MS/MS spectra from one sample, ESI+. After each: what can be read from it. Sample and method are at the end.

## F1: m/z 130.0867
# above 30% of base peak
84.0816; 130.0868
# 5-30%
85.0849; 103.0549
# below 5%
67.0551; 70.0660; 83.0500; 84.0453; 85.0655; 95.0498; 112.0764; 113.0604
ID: C6H12NO2+; most likely C6H11NO2 as [M+H]+. No structure assigned. Retention 162 s.
Peak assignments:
m/z 84.0816 C5H10N+
m/z 130.0868 precursor

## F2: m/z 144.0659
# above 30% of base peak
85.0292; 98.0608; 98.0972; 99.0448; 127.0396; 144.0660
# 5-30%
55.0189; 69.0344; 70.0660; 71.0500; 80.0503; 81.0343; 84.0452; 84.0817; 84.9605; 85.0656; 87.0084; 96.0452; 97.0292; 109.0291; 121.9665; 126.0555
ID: Ion formula C6H10NO3+; adduct and structure open. Retention 171 s.
Peak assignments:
m/z 55.0189 C3H3O+
m/z 69.0344 C4H5O+
m/z 70.0660 C4H8N+
m/z 71.0500 C4H7O+
m/z 80.0503 C5H6N+
m/z 81.0343 C5H5O+
m/z 84.0452 C4H6NO+
m/z 85.0292 C4H5O2+
m/z 85.0656 C5H9O+
m/z 87.0084 C3H3O3+
m/z 96.0452 C5H6NO+
m/z 97.0292 C5H5O2+
m/z 98.0608 C5H8NO+
m/z 99.0448 C5H7O2+
m/z 109.0291 C6H5O2+
m/z 126.0555 C6H8NO2+
m/z 127.0396 C6H7O3+
m/z 144.0660 precursor

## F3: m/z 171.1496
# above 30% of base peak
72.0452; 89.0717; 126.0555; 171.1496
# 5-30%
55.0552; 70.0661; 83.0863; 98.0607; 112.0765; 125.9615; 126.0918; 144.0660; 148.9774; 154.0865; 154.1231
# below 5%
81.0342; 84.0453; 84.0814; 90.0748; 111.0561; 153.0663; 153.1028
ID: C9H19N2O+; most likely C9H18N2O as [M+H]+. No structure assigned. Retention 172 s.
Peak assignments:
m/z 55.0552 C4H7+
m/z 70.0661 C4H8N+
m/z 72.0452 C3H6NO+
m/z 81.0342 C5H5O+
m/z 83.0863 C6H11+
m/z 84.0453 C4H6NO+
m/z 84.0814 C5H10N+
m/z 89.0717 C3H9N2O+
m/z 98.0607 C5H8NO+
m/z 112.0765 C6H10NO+
m/z 126.0918 C7H12NO+
m/z 154.1231 C9H16NO+
m/z 171.1496 precursor
Chance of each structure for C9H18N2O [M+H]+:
3-Cyclohexyl-1,1-dimethylurea, CN(C)C(=O)NC1CCCCC1, p=20%
not listed, p=80%

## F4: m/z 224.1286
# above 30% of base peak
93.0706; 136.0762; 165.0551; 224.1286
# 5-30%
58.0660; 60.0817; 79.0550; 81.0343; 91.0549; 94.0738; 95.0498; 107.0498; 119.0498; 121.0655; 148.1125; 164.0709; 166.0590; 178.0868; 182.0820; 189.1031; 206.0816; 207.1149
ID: Ion formula C12H18NO3+; adduct and structure open. Retention 173 s.
Peak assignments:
m/z 58.0660 C3H8N+
m/z 60.0817 C3H10N+
m/z 79.0550 C6H7+
m/z 81.0343 C5H5O+
m/z 91.0549 C7H7+
m/z 93.0706 C7H9+
m/z 95.0498 C6H7O+
m/z 107.0498 C7H7O+
m/z 119.0498 C8H7O+
m/z 121.0655 C8H9O+
m/z 136.0762 C8H10NO+
m/z 148.1125 C10H14N+
m/z 164.0709 C9H10NO2+
m/z 165.0551 C9H9O3+
m/z 178.0868 C10H12NO2+
m/z 182.0820 C9H12NO3+
m/z 224.1286 precursor

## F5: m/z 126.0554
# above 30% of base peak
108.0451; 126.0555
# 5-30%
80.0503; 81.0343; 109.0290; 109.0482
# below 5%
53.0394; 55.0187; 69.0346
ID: Ion formula C6H8NO2+; adduct and structure open. May be an in-source fragment. Retention 182 s.
Peak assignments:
m/z 69.0346 C4H5O+
m/z 80.0503 C5H6N+
m/z 81.0343 C5H5O+
m/z 108.0451 C6H6NO+
m/z 109.0290 C6H5O2+
m/z 126.0555 precursor

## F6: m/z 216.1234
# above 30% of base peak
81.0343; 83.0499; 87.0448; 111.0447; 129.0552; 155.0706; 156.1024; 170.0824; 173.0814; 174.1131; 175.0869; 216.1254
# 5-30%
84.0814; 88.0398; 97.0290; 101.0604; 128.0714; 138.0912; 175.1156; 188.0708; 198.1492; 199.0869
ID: Ion formula C10H18NO4+; adduct and structure open. Retention 186 s.
Peak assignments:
m/z 81.0343 C5H5O+
m/z 83.0499 C5H7O+
m/z 84.0814 C5H10N+
m/z 87.0448 C4H7O2+
m/z 88.0398 C3H6NO2+
m/z 97.0290 C5H5O2+
m/z 101.0604 C5H9O2+
m/z 111.0447 C6H7O2+
m/z 128.0714 C6H10NO2+
m/z 129.0552 C6H9O3+
m/z 138.0912 C8H12NO+
m/z 155.0706 C8H11O3+
m/z 156.1024 C8H14NO2+
m/z 170.0824 C8H12NO3+
m/z 173.0814 C8H13O4+
m/z 174.1131 C8H16NO3+
m/z 216.1254 precursor

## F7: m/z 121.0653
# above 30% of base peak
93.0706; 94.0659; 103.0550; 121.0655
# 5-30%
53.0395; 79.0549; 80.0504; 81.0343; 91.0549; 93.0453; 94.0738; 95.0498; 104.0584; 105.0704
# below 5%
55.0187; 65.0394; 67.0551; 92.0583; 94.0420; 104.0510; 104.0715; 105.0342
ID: Ion formula C8H9O+; adduct and structure open. May be an in-source fragment. Retention 188 s.
Peak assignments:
m/z 53.0395 C4H5+
m/z 55.0187 C3H3O+
m/z 65.0394 C5H5+
m/z 67.0551 C5H7+
m/z 79.0549 C6H7+
m/z 81.0343 C5H5O+
m/z 91.0549 C7H7+
m/z 93.0706 C7H9+
m/z 95.0498 C6H7O+
m/z 103.0550 C8H7+
m/z 121.0655 precursor

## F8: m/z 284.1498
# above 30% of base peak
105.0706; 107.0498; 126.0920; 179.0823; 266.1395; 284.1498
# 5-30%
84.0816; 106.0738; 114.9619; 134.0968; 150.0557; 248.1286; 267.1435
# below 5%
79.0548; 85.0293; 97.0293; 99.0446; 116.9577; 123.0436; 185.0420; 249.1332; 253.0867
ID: C14H22NO5+; most likely C14H21NO5 as [M+H]+. No structure assigned. Retention 189 s.
Peak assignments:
m/z 84.0816 C5H10N+
m/z 105.0706 C8H9+
m/z 107.0498 C7H7O+
m/z 126.0920 C7H12NO+
m/z 134.0968 C9H12N+
m/z 150.0557 C8H8NO2+
m/z 248.1286 C14H18NO3+
m/z 266.1395 C14H20NO4+
m/z 284.1498 precursor

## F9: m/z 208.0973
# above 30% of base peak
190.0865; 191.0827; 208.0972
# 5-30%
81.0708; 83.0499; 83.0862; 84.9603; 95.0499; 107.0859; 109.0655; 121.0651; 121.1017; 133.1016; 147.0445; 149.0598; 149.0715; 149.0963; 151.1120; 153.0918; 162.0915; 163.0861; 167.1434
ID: Ion formula C11H14NO3+; adduct and structure open. Retention 204 s.
Peak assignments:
m/z 81.0708 C6H9+
m/z 83.0499 C5H7O+
m/z 83.0862 C6H11+
m/z 95.0499 C6H7O+
m/z 107.0859 C8H11+
m/z 109.0655 C7H9O+
m/z 121.0651 C8H9O+
m/z 121.1017 C9H13+
m/z 133.1016 C10H13+
m/z 147.0445 C9H7O2+
m/z 149.0598 C9H9O2+
m/z 149.0963 C10H13O+
m/z 153.0918 C9H13O2+
m/z 162.0915 C10H12NO+
m/z 190.0865 C11H12NO2+
m/z 208.0972 precursor

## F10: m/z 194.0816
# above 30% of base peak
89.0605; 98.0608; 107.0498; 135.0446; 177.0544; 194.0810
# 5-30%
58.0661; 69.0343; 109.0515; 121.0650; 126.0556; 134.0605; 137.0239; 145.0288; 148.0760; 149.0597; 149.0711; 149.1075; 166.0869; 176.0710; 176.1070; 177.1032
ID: Ion formula C10H12NO3+; adduct and structure open. Retention 210 s.
Peak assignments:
m/z 58.0661 C3H8N+
m/z 69.0343 C4H5O+
m/z 89.0605 C4H9O2+
m/z 98.0608 C5H8NO+
m/z 107.0498 C7H7O+
m/z 121.0650 C8H9O+
m/z 126.0556 C6H8NO2+
m/z 134.0605 C8H8NO+
m/z 135.0446 C8H7O2+
m/z 137.0239 C7H5O3+
m/z 145.0288 C9H5O2+
m/z 148.0760 C9H10NO+
m/z 149.0597 C9H9O2+
m/z 166.0869 C9H12NO2+
m/z 176.0710 C10H10NO2+
m/z 194.0810 precursor

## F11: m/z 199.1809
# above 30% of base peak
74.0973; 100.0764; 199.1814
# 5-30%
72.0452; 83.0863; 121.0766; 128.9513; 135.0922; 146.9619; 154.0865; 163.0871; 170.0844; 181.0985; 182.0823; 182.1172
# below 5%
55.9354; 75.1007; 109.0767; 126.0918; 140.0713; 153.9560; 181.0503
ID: C11H23N2O+; most likely C11H22N2O as [M+H]+. No structure assigned. Retention 214 s.
Peak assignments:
m/z 72.0452 C3H6NO+
m/z 74.0973 C4H12N+
m/z 83.0863 C6H11+
m/z 100.0764 C5H10NO+
m/z 109.0767 C6H9N2+
m/z 199.1814 precursor
Chance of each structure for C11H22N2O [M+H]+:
3-cyclohexyl-1,1-diethylurea, CCN(CC)C(=O)NC1CCCCC1, p=16%
3-(cyclopentylmethyl)-1,1-diethylurea, CCN(CC)C(=O)NCC1CCCC1, p=5%
not listed, p=79%

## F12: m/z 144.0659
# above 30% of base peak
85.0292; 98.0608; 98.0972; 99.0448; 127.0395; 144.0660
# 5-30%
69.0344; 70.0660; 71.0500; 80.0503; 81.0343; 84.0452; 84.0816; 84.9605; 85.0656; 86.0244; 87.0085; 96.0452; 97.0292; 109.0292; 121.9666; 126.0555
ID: Ion formula C6H10NO3+; adduct and structure open. Retention 217 s.
Peak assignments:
m/z 69.0344 C4H5O+
m/z 70.0660 C4H8N+
m/z 71.0500 C4H7O+
m/z 80.0503 C5H6N+
m/z 81.0343 C5H5O+
m/z 84.0452 C4H6NO+
m/z 85.0292 C4H5O2+
m/z 85.0656 C5H9O+
m/z 86.0244 C3H4NO2+
m/z 87.0085 C3H3O3+
m/z 96.0452 C5H6NO+
m/z 97.0292 C5H5O2+
m/z 98.0608 C5H8NO+
m/z 99.0448 C5H7O2+
m/z 109.0292 C6H5O2+
m/z 126.0555 C6H8NO2+
m/z 127.0395 C6H7O3+
m/z 144.0660 precursor

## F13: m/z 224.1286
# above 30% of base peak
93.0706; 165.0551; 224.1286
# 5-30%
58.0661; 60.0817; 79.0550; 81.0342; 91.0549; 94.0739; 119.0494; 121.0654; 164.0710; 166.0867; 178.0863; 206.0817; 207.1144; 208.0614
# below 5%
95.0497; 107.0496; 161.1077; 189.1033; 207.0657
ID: Ion formula C12H18NO3+; adduct and structure open. Retention 219 s.
Peak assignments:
m/z 58.0661 C3H8N+
m/z 60.0817 C3H10N+
m/z 79.0550 C6H7+
m/z 81.0342 C5H5O+
m/z 91.0549 C7H7+
m/z 93.0706 C7H9+
m/z 95.0497 C6H7O+
m/z 107.0496 C7H7O+
m/z 119.0494 C8H7O+
m/z 121.0654 C8H9O+
m/z 164.0710 C9H10NO2+
m/z 165.0551 C9H9O3+
m/z 166.0867 C9H12NO2+
m/z 178.0863 C10H12NO2+
m/z 224.1286 precursor
Chance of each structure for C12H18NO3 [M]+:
tyrosine betaine, C[N+](C)(C)C(Cc1ccc(O)cc1)C(=O)O, p=10%
C[N+](C)(C)CC(OC(=O)O)c1ccccc1 (in silico), p=5%
not listed, p=85%

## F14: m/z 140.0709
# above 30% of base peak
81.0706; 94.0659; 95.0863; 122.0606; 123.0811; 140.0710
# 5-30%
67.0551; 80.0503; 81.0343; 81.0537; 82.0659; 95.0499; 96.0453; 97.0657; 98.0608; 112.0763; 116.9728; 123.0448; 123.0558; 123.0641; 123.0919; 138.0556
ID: Ion formula C7H10NO2+; adduct and structure open. Retention 226 s.
Peak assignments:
m/z 67.0551 C5H7+
m/z 80.0503 C5H6N+
m/z 81.0343 C5H5O+
m/z 81.0706 C6H9+
m/z 82.0659 C5H8N+
m/z 94.0659 C6H8N+
m/z 95.0499 C6H7O+
m/z 96.0453 C5H6NO+
m/z 97.0657 C6H9O+
m/z 98.0608 C5H8NO+
m/z 112.0763 C6H10NO+
m/z 122.0606 C7H8NO+
m/z 123.0448 C7H7O2+
m/z 140.0710 precursor

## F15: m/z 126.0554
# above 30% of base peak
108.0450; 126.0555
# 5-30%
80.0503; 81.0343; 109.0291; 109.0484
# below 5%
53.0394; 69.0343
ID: Ion formula C6H8NO2+; adduct and structure open. Retention 228 s.
Peak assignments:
m/z 53.0394 C4H5+
m/z 69.0343 C4H5O+
m/z 80.0503 C5H6N+
m/z 81.0343 C5H5O+
m/z 108.0450 C6H6NO+
m/z 109.0291 C6H5O2+
m/z 126.0555 precursor

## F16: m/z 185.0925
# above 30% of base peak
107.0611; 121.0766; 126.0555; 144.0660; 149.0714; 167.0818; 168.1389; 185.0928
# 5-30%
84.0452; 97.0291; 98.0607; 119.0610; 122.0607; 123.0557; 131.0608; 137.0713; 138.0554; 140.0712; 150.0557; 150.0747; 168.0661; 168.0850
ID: Ion formula C8H13N2O3+; adduct and structure open. Retention 229 s.
Peak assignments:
m/z 84.0452 C4H6NO+
m/z 97.0291 C5H5O2+
m/z 98.0607 C5H8NO+
m/z 107.0611 C6H7N2+
m/z 119.0610 C7H7N2+
m/z 121.0766 C7H9N2+
m/z 122.0607 C7H8NO+
m/z 123.0557 C6H7N2O+
m/z 126.0555 C6H8NO2+
m/z 131.0608 C8H7N2+
m/z 137.0713 C7H9N2O+
m/z 138.0554 C7H8NO2+
m/z 140.0712 C7H10NO2+
m/z 144.0660 C6H10NO3+
m/z 149.0714 C8H9N2O+
m/z 150.0557 C8H8NO2+
m/z 167.0818 C8H11N2O2+
m/z 168.0661 C8H10NO3+
m/z 185.0928 precursor

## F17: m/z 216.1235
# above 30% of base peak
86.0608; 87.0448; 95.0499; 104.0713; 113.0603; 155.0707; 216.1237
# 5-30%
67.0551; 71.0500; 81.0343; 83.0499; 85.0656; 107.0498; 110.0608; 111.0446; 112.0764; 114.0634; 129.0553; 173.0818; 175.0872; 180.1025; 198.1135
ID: C10H18NO4+; most likely C10H17NO4 as [M+H]+. No structure assigned. Retention 232 s.
Peak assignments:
m/z 67.0551 C5H7+
m/z 71.0500 C4H7O+
m/z 81.0343 C5H5O+
m/z 83.0499 C5H7O+
m/z 85.0656 C5H9O+
m/z 86.0608 C4H8NO+
m/z 87.0448 C4H7O2+
m/z 95.0499 C6H7O+
m/z 104.0713 C4H10NO2+
m/z 107.0498 C7H7O+
m/z 110.0608 C6H8NO+
m/z 111.0446 C6H7O2+
m/z 112.0764 C6H10NO+
m/z 113.0603 C6H9O2+
m/z 129.0553 C6H9O3+
m/z 155.0707 C8H11O3+
m/z 173.0818 C8H13O4+
m/z 180.1025 C10H14NO2+
m/z 198.1135 C10H16NO3+
m/z 216.1237 precursor

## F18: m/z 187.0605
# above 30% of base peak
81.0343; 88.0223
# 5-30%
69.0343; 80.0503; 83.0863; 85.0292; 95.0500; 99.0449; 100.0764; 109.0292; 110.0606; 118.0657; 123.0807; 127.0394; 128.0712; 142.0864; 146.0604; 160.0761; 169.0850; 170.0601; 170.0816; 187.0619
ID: Ion formula C8H11O5+; adduct and structure open. Retention 234 s.
Peak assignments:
m/z 69.0343 C4H5O+
m/z 81.0343 C5H5O+
m/z 85.0292 C4H5O2+
m/z 95.0500 C6H7O+
m/z 99.0449 C5H7O2+
m/z 109.0292 C6H5O2+
m/z 127.0394 C6H7O3+
m/z 187.0619 precursor
Chance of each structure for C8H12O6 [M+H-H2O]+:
CC(=O)OC1C(O)C2COC(O2)C1O, p=13%
CC(=O)OC1C2OCC(O2)C(O)C1O, p=12%
not listed, p=75%

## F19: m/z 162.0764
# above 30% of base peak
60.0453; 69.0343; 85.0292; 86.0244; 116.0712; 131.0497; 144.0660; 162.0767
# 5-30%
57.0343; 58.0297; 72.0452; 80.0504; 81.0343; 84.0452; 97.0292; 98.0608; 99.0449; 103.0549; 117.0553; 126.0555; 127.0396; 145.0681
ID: Ion formula C6H12NO4+; adduct and structure open. Retention 240 s.
Peak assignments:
m/z 57.0343 C3H5O+
m/z 58.0297 C2H4NO+
m/z 60.0453 C2H6NO+
m/z 69.0343 C4H5O+
m/z 72.0452 C3H6NO+
m/z 80.0504 C5H6N+
m/z 81.0343 C5H5O+
m/z 84.0452 C4H6NO+
m/z 85.0292 C4H5O2+
m/z 86.0244 C3H4NO2+
m/z 97.0292 C5H5O2+
m/z 98.0608 C5H8NO+
m/z 99.0449 C5H7O2+
m/z 116.0712 C5H10NO2+
m/z 117.0553 C5H9O3+
m/z 126.0555 C6H8NO2+
m/z 127.0396 C6H7O3+
m/z 144.0660 C6H10NO3+
m/z 162.0767 precursor
Chance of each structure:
2-amino-3,4,5,6-tetrahydroxyhexanal, NC(C=O)C(O)C(O)C(O)CO as [M+H-H2O]+, p=11%
Glucosamine, NC1C(O)OC(CO)C(O)C1O as [M+H-H2O]+, p=5%
3-amino-2,3-dideoxy-scyllo-inosose, NC1CC(=O)C(O)C(O)C1O as [M+H]+, p=3%
not listed, p=81%

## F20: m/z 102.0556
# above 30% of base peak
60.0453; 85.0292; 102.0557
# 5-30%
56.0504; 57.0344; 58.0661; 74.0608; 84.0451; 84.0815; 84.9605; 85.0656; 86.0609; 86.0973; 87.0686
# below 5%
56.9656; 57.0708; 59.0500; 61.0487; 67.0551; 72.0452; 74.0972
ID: Ion formula C4H8NO2+; adduct and structure open. Retention 245 s.
Peak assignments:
m/z 56.0504 C3H6N+
m/z 57.0344 C3H5O+
m/z 58.0661 C3H8N+
m/z 59.0500 C3H7O+
m/z 60.0453 C2H6NO+
m/z 74.0608 C3H8NO+
m/z 84.0451 C4H6NO+
m/z 85.0292 C4H5O2+
m/z 102.0557 precursor

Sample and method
Organism: Cyrtopodium glutiniferum
Mass spectrometer: Q Exactive Plus
Study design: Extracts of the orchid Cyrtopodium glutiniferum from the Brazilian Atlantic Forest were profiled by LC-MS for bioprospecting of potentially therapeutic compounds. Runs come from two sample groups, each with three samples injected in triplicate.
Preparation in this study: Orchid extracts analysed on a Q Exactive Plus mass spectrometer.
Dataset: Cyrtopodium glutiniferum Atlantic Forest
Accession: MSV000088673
